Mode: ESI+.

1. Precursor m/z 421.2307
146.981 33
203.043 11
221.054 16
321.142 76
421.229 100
Peaks explained: 321.142 C12H27NaO6P+, 146.981 C2H5NaO4P+. Level 3: related to the [M+Na]+ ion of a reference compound, CCCCOCCOP(=O)(OCCOCCCC)OCCOCCC(C)O, with -O (-15.9949 Da). That gives C18H39O7P ([M+Na]+). Reads as one oxygen fewer (a deoxy form). The formula is firmer than the structure. It comes off at 9.6 min.

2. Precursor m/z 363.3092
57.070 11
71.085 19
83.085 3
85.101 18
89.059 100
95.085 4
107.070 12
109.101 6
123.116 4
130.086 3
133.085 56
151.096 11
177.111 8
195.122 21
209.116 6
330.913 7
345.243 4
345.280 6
Assigned ions: 195.122 C8H19O5+, 151.096 C6H15O4+, 107.070 C4H11O3+, 85.101 C6H13+, 71.085 C5H11+, 57.070 C4H9+. C20H42O5, [M+H]+: 3,6,9,12-Tetraoxatetracosan-1-ol or an isomer (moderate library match). CCCCCCCCCCCCOCCOCCOCCOCCO Chain, branch and double-bond positions are not determined. It comes off at 10.2 min.

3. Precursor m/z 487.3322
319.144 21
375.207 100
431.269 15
Assigned ions: 431.269 C26H40O3P+, 375.207 C22H32O3P+, 319.144 C18H24O3P+. Ion C30H48O3P+, likely [M+H]+ of C30H47O3P; structure open. Class: Benzene and substituted derivatives. It comes off at 11.4 min.
Structure candidates for C30H47O3P [M+H]+, most likely first: CCP(=O)(Oc1ccc(C(C)(C)C)cc1C(C)(C)C)Oc1ccc(C(C)(C)C)cc1C(C)(C)C (in silico): 0.08 | bis(2,4-ditert-butyl-6-methylphenyl) hydrogen phosphite, Cc1cc(C(C)(C)C)cc(C(C)(C)C)c1OP(O)Oc1c(C)cc(C(C)(C)C)cc1C(C)(C)C: 0.06 | bis(2,4-ditert-butylphenyl) ethyl phosphite, CCOP(Oc1ccc(C(C)(C)C)cc1C(C)(C)C)Oc1ccc(C(C)(C)C)cc1C(C)(C)C: 0.04 | bis(2,6-ditert-butyl-4-methylphenyl) hydrogen phosphite, Cc1cc(C(C)(C)C)c(OP(O)Oc2c(C(C)(C)C)cc(C)cc2C(C)(C)C)c(C(C)(C)C)c1: 0.04 | not listed: 0.78

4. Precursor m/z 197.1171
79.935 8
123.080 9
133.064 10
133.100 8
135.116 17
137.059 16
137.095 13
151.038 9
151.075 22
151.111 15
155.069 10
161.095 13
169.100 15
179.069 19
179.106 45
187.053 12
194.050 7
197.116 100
Assigned ions: 179.106 C11H15O2+, 151.075 C9H11O2+. Ion C11H17O3+, likely [M+H]+ of C11H16O3; structure open. It comes off at 15.6 min.
Structure candidates for C11H16O3 [M+H]+, most likely first: Loliolide, CC1(C)CC(O)CC2(C)OC(=O)C=C12: 0.44 | not listed: 0.56

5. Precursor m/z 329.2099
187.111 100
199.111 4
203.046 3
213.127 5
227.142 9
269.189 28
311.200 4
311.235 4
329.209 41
Fragments: 269.189 C19H25O+, 227.142 C16H19O+, 213.127 C15H17O+, 187.111 C13H15O+. The ion is C21H29O3+. It comes off at 10.0 min.

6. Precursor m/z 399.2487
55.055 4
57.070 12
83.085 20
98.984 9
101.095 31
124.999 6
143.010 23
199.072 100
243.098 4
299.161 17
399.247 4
Peaks explained: 199.072 C6H16O5P+, 143.010 C2H8O5P+, 101.095 C6H13O+, 83.085 C6H11+. Level 2: Tri(butoxyethyl)phosphate | C18H39O7P | [M+H]+ | CCCCOCCOP(=O)(OCCOCCCC)OCCOCCCC No standard was run, so an isomer is possible. It comes off at 9.6 min.

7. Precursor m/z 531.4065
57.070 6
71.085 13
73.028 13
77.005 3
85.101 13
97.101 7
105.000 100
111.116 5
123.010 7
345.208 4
Fragments: 123.010 C3H7O3S+, 105.000 C3H5O2S+, 97.101 C7H13+, 85.101 C6H13+, 73.028 C3H5O2+, 71.085 C5H11+. C30H58O5S, [M+H]+: C(CSCCC(=O)OCCCCCCCCCCCC)C(=O)OCCCCCCC(O)CCCCC or an isomer (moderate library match). Chain isomers are possible. It comes off at 12.3 min.

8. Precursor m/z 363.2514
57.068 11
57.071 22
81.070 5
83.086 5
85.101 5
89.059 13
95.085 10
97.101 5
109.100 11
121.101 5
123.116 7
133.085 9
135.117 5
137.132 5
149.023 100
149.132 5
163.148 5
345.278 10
Fragments: 149.023 C8H5O3+, 109.100 C8H13+, 95.085 C7H11+. Ion C22H35O4+, likely [M+H]+ of C22H34O4; structure open. It comes off at 10.9 min.
Structure candidates for C22H34O4 [M+H]+, most likely first: Diisoheptyl phthalate, CC(C)CCCCOC(=O)c1ccccc1C(=O)OCCCCC(C)C: 0.20 | Diheptyl phthalate, CCCCCCCOC(=O)c1ccccc1C(=O)OCCCCCCC: 0.20 | bis(2,4-dimethylpentan-3-yl) benzene-1,2-dicarboxylate, CC(C)C(OC(=O)c1ccccc1C(=O)OC(C(C)C)C(C)C)C(C)C: 0.05 | not listed: 0.55

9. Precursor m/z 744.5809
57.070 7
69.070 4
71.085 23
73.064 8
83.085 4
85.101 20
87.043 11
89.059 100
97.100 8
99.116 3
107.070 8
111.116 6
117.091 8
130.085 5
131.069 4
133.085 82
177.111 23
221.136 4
Ion C38H82NO12+, likely [M+NH4]+ of C38H78O12; structure open. Class: Organooxygen compounds. It comes off at 11.1 min.
Structure candidates for C38H78O12 [M+NH4]+, most likely first: CCCCCCCCCCCCCCCCOCCOCCOCCOCCOCCOCCOCCOCCOCCOCCOCCO: 0.44 | not listed: 0.56

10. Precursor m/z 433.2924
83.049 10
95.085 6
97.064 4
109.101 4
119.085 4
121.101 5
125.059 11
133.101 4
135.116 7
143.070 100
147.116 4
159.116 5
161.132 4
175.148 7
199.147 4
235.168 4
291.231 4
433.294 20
Assigned ions: 143.070 C7H11O3+, 125.059 C7H9O2+. The ion is C26H41O5+. It comes off at 10.0 min.

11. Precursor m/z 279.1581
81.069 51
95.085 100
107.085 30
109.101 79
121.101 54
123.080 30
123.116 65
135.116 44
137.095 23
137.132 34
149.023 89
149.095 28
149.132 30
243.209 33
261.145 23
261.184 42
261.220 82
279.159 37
Fragments: 149.023 C8H5O3+, 123.116 C9H15+, 121.101 C9H13+, 109.101 C8H13+, 95.085 C7H11+, 81.069 C6H9+. Ion C16H23O4+, likely [M+H]+ of C16H22O4; structure open. It comes off at 9.7 min.

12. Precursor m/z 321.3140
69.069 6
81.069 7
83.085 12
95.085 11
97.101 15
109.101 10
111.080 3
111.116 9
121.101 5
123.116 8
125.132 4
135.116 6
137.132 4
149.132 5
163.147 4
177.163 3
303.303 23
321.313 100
Fragment formulas: 303.303 C22H39+, 97.101 C7H13+, 83.085 C6H11+. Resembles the [M+H-H2O]+ spectrum of FA 18:1 (m/z 265.2526); the precursor differs by +C4H8. That gives C22H41O+. Likely change: C4H8 more (longer chain). It comes off at 11.5 min.

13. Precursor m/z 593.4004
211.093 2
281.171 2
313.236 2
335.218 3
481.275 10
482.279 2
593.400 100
Peaks explained: 481.275 C24H42NaO8+, 335.218 C18H32NaO4+, 313.236 C18H33O4+, 281.171 C14H26NaO4+. Ion C32H58NaO8+, likely [M+Na]+ of C32H58O8; structure open. It comes off at 11.3 min.

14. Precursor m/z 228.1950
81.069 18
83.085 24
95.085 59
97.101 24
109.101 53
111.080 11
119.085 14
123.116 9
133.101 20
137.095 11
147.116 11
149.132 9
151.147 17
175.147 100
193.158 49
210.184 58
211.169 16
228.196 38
Main product ions: 210.184 C13H24NO+, 193.158 C13H21O+, 175.147 C13H19+, 109.101 C8H13+, 97.101 C7H13+, 95.085 C7H11+. The ion is C13H26NO2+. Class: Fatty Acyls. It comes off at 10.7 min.

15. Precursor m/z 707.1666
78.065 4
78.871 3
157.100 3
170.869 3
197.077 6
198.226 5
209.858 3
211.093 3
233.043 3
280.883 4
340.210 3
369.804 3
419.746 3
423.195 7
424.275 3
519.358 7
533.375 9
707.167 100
Unknown. It comes off at 11.3 min.

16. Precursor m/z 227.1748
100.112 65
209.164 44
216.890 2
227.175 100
Peaks explained: 209.164 C12H21N2O+, 100.112 C6H14N+. The ion is C12H23N2O2+. It comes off at 14.6 min.

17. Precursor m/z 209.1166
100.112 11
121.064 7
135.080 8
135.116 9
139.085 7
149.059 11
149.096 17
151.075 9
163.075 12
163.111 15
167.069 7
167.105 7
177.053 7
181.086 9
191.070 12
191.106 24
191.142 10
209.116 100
Assigned ions: 191.106 C12H15O2+, 149.096 C10H13O+. The ion is C12H17O3+. It comes off at 15.0 min.

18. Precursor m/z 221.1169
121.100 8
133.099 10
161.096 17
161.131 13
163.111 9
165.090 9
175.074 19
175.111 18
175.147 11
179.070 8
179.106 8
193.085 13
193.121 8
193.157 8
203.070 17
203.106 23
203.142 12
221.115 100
Fragments: 203.106 C13H15O2+, 175.074 C11H11O2+. The ion is C13H17O3+. It comes off at 15.8 min.

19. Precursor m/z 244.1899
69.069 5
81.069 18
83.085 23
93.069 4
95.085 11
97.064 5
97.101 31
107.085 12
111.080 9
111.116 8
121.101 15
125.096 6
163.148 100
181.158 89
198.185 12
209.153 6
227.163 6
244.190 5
Assigned ions: 181.158 C12H21O+, 163.148 C12H19+. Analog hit: Brassylic acid | O=C(O)CCCCCCCCCCCC(=O)O | [M+H]+ | delta -0.9840 | +HN -O. So [M+H]+ of C13H25NO3. Most simply O replaced by NH (such as acid to amide), position undetermined. The scaffold is a hypothesis. It comes off at 10.8 min.

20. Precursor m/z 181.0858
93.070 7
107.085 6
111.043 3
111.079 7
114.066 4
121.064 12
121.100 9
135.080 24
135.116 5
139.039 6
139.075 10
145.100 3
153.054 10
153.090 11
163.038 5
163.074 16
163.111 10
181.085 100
Fragment formulas: 163.074 C10H11O2+, 153.090 C9H13O2+, 153.054 C8H9O3+, 139.075 C8H11O2+, 135.080 C9H11O+, 121.064 C8H9O+. Ion C10H13O3+, likely [M+H]+ of C10H12O3; structure open. It comes off at 15.6 min.

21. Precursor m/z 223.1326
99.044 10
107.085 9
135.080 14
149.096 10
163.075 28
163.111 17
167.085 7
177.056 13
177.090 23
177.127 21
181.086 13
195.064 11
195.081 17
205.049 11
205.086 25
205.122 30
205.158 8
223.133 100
Main product ions: 205.122 C13H17O2+, 163.075 C10H11O2+. The ion is C13H19O3+. It comes off at 15.8 min.

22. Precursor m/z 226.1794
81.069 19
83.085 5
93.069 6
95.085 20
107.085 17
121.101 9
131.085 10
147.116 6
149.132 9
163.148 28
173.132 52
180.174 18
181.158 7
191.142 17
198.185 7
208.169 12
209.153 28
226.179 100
Main product ions: 209.153 C13H21O2+, 180.174 C12H22N+, 173.132 C13H17+, 163.148 C12H19+, 95.085 C7H11+, 81.069 C6H9+. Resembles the [M+H-H2O]+ spectrum of Brassylic acid (O=C(O)CCCCCCCCCCCC(=O)O, m/z 227.1642); the precursor differs by +HN -O. That gives C13H24NO2+. The formula is firmer than the structure. It comes off at 10.7 min.

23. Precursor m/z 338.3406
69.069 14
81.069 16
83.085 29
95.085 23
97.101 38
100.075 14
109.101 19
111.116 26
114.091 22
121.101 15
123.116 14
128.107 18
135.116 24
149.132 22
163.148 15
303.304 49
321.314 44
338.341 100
Main product ions: 321.314 C22H41O+, 303.304 C22H39+, 97.101 C7H13+. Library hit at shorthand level: FA 22:1 amide | C22H43NO | [M+H]+. Double-bond position and branching are not determined. It comes off at 11.5 min.

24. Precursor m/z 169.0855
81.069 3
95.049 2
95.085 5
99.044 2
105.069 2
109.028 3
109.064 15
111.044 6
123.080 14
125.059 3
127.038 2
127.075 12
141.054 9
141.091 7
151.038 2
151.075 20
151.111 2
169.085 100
Fragments: 151.075 C9H11O2+, 141.091 C8H13O2+, 141.054 C7H9O3+, 127.075 C7H11O2+, 123.080 C8H11O+, 109.064 C7H9O+. The ion is C9H13O3+. It comes off at 15.0 min.

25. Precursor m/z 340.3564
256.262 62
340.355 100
The ion is C22H46NO+. It comes off at 11.4 min.

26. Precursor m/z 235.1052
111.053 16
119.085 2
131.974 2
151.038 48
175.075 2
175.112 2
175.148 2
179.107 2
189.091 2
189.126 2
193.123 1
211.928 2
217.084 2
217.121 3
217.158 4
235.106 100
Unassigned. It comes off at 14.4 min.

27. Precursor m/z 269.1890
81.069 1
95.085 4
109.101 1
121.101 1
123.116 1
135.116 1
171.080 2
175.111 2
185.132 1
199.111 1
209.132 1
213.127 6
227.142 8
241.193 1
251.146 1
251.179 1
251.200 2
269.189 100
Peaks explained: 227.142 C16H19O+, 213.127 C15H17O+. The ion is C19H25O+. It comes off at 10.0 min.

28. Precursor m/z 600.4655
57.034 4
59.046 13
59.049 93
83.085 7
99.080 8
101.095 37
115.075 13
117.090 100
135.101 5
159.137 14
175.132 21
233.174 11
Peaks explained: 117.090 C6H13O2+, 59.049 C3H7O+. Ion C30H66NO10+, likely [M+NH4]+ of C30H62O10; structure open. It comes off at 9.6 min.

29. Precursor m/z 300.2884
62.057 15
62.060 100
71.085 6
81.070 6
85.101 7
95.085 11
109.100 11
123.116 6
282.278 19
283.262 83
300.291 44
Fragments: 283.262 C18H35O2+, 282.278 C18H36NO+, 109.100 C8H13+, 95.085 C7H11+, 85.101 C6H13+, 62.060 C2H8NO+. Fragments are those of a N-acylethanolamine. Mass fits NAE 16:0, C18H37NO2, as [M+H]+. It comes off at 10.2 min.

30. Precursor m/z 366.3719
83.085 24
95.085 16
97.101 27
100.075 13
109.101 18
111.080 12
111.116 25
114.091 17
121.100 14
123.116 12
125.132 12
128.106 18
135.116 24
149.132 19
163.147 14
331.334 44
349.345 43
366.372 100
Ion C24H48NO+, likely [M+H]+ of C24H47NO; structure open. Class: Fatty Acyls. It comes off at 12.2 min.

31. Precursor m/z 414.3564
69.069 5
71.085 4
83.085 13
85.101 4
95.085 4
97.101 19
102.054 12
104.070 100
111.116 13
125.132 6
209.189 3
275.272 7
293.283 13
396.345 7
Main product ions: 104.070 C4H10NO2+, 97.101 C7H13+. The ion is C24H48NO4+. Class: Carboxylic acids and derivatives. It comes off at 10.6 min.

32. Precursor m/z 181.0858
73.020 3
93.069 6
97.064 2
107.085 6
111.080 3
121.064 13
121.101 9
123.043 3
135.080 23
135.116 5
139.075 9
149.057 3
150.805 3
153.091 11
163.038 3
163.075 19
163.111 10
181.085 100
Assigned ions: 163.075 C10H11O2+, 153.091 C9H13O2+, 135.080 C9H11O+, 121.064 C8H9O+. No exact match. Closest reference: 3,4-dihydroxyphenylglycol, OCC(O)c1ccc(O)c(O)c1 ([M+H-H2O]+ 153.0546), shifted by +28.0313 (+C2H4). That gives C10H13O3+. The formula is firmer than the structure. It comes off at 15.2 min.

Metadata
Source given for the study: environmental samples
MS platform: LTQ Orbitrap Elite
This injection: material: sea spray aerosol on filter
Study: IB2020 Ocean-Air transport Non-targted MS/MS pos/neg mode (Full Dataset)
